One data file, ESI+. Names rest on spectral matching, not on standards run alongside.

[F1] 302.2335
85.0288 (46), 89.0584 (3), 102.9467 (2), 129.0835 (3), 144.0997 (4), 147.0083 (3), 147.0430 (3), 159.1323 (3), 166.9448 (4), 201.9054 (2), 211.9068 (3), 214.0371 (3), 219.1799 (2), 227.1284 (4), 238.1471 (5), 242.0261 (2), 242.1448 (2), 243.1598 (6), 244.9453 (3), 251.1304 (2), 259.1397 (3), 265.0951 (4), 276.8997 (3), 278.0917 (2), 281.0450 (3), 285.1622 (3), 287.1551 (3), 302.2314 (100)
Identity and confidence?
Fragment formulas: 243.1598 C13H23O4+, 85.0288 C4H5O2+. Composition C16H32NO4+; not identified further. Elutes at 235 s.

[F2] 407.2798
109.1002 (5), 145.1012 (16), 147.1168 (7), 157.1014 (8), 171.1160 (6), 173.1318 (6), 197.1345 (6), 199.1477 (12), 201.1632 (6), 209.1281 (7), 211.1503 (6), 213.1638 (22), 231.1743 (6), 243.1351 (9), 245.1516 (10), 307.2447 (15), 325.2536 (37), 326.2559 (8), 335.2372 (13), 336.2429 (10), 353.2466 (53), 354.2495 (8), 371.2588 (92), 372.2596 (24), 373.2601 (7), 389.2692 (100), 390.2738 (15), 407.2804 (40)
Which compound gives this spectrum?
Losses: H2O (water) to 389.2692, H4O2 (two waters) to 371.2588. Tentative: 3-alpha-7-beta-12-keto (C24H38O5, [M+H]+), CC(CCC(=O)O)C1CCC2C3C(O)CC4CC(O)CCC4(C)C3CC(=O)C12C, or a close isomer. Elutes at 244 s.

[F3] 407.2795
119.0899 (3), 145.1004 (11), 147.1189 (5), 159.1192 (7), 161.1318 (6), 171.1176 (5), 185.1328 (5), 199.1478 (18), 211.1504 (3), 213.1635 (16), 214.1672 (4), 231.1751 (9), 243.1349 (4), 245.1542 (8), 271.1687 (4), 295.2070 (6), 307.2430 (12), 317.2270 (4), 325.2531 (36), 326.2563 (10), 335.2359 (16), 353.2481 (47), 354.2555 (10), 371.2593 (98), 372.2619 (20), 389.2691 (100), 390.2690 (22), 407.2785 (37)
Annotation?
Fragment formulas: 389.2691 C24H37O4+, 371.2593 C24H35O3+. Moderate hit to 3-alpha-7-beta-12-keto, CC(CCC(=O)O)C1CCC2C3C(O)CC4CC(O)CCC4(C)C3CC(=O)C12C; C24H38O5 as [M+H]+. The formula is firmer than the structure. Elutes at 245 s.

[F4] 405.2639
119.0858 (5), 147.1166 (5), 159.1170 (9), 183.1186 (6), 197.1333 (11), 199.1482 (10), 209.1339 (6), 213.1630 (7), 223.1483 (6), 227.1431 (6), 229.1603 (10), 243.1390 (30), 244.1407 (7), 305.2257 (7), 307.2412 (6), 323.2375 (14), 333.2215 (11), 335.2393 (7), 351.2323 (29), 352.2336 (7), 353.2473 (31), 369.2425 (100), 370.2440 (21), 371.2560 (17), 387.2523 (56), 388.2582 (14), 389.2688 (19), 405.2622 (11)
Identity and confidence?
Assigned ions: 387.2523 C24H35O4+, 369.2425 C24H33O3+, 351.2323 C24H31O2+, 333.2215 C24H29O+, 323.2375 C23H31O+, 243.1390 C16H19O2+. Composition C24H37O5+; not identified further. Class: Steroids and steroid derivatives. Elutes at 260 s.

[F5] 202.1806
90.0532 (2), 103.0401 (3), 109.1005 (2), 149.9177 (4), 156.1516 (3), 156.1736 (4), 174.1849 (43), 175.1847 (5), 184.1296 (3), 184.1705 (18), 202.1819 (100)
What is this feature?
Fragments: 184.1705 C11H22NO+, 174.1849 C10H24NO+. Likely formula C11H23NO2 ([M+H]+, ion C11H24NO2+). Elutes at 260 s.
Chance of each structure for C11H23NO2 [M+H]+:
- CCCCCCCCN(C=O)CCO (in silico), p=0.18
- something else, p=0.82

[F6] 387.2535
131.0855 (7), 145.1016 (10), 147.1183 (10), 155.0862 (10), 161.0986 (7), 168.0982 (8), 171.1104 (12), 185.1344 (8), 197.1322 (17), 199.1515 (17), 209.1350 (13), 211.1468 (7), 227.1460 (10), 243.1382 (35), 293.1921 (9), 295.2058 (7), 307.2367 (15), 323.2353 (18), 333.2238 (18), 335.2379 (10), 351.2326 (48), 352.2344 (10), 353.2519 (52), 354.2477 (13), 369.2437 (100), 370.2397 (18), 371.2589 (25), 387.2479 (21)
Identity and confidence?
Fragments: 369.2437 C24H33O3+, 351.2326 C24H31O2+, 333.2238 C24H29O+, 243.1382 C16H19O2+. Composition C24H35O4+; not identified further. Possibly formed in the source. Elutes at 260 s.

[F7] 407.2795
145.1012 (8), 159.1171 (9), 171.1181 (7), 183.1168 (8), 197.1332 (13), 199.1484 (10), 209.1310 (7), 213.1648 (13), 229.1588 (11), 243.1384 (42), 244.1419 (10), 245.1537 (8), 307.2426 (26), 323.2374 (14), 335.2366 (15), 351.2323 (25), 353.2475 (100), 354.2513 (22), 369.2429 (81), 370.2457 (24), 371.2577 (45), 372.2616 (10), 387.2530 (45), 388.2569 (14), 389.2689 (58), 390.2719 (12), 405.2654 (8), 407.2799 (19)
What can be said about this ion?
Composition C24H39O5+; not identified further. Elutes at 261 s.

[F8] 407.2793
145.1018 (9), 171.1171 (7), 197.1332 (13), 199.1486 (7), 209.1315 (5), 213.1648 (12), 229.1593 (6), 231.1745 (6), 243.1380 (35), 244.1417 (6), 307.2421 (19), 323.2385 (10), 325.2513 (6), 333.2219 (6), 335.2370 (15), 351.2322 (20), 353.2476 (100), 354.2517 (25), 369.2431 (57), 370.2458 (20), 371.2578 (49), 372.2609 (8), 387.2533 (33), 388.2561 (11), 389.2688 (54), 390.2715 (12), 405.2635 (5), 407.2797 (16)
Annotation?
Peaks explained: 389.2688 C24H37O4+, 371.2578 C24H35O3+, 353.2476 C24H33O2+, 335.2370 C24H31O+, 307.2421 C23H31+, 197.1332 C15H17+. Composition C24H39O5+; not identified further. Elutes at 262 s.

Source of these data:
Species: Homo sapiens
Instrument: maXis impact HD
Sample: material: stool (fecal swab); method: reverse-phase C18 LC-MS, maXis Impact HD qTOF; extract: 90% ethanol-water
Dataset: American Gut Phase 1 - Metabolomics
Accession: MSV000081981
